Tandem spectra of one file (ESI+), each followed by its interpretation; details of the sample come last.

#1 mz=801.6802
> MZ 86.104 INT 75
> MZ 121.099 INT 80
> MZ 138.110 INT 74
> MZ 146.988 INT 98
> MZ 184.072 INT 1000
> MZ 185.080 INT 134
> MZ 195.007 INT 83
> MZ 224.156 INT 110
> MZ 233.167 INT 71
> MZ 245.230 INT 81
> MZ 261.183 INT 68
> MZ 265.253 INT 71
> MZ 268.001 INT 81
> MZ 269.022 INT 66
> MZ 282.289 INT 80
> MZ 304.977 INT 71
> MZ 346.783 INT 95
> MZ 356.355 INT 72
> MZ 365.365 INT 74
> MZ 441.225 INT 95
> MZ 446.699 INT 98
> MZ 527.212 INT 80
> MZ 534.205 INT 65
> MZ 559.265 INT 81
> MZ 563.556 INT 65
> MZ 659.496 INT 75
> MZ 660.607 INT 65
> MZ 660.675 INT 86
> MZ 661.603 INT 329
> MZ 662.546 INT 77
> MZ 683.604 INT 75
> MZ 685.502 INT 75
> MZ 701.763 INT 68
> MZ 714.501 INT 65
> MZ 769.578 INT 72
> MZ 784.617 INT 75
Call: SM 41:1;O2, C46H93N2O6P, [M+H]+; sphingomyelin by its class-specific fragments. Retention 9.1 min.
Annotated peaks: 261.183: C17H25O2+ | 265.253: C18H33O+ | 356.355: C22H46NO2+ | 660.607: C39H83NO4P+ | 662.546: C37H77NO6P+

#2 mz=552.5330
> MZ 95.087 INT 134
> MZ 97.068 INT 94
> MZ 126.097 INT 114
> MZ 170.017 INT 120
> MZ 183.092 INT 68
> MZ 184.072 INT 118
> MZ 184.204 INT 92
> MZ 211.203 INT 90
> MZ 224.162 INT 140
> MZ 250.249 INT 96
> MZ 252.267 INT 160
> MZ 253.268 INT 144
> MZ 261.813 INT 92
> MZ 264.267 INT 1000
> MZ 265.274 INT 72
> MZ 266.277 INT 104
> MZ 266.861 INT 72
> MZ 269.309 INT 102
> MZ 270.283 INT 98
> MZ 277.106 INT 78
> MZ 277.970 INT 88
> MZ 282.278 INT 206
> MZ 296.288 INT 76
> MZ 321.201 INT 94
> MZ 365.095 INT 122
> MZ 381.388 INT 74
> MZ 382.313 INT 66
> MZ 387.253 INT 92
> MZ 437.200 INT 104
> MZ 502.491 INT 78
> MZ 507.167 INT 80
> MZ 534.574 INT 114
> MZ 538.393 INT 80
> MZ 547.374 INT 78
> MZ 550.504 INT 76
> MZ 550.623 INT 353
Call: Cer 18:1;O2/17:0, C35H69NO3, [M+H]+; ceramide by its class-specific fragments. Retention 9.3 min.
Annotated peaks: 95.087: C7H11+ | 252.267: C17H34N+ | 264.267: C18H34N+ | 282.278: C18H36NO+

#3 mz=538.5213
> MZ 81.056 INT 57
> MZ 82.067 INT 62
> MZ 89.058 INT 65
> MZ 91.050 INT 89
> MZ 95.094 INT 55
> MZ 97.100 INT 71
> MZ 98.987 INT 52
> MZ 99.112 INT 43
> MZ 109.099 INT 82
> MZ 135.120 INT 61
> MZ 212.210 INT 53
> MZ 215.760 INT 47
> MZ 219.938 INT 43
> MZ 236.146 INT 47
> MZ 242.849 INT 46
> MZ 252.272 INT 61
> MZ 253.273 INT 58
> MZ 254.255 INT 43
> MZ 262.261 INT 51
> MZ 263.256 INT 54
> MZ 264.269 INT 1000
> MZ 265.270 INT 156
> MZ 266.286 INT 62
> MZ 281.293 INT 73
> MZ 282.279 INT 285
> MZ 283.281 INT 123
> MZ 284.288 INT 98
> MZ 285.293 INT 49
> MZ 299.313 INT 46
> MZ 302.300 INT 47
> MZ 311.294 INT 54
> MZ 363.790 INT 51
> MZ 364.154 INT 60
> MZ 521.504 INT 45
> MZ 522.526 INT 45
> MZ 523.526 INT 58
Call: Cer 18:1;O2/16:0, C34H67NO3, [M+H]+; ceramide by its class-specific fragments. Retention 9.7 min.
Annotated peaks: 264.269: C18H34N+ | 266.286: C18H36N+ | 282.279: C18H36NO+ | 311.294: C20H39O2+

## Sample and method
MS platform: maXis
Preparation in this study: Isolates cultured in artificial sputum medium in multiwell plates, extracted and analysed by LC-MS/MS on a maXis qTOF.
Run type: pooled QC
Title: CF Strains ASM Media
Repository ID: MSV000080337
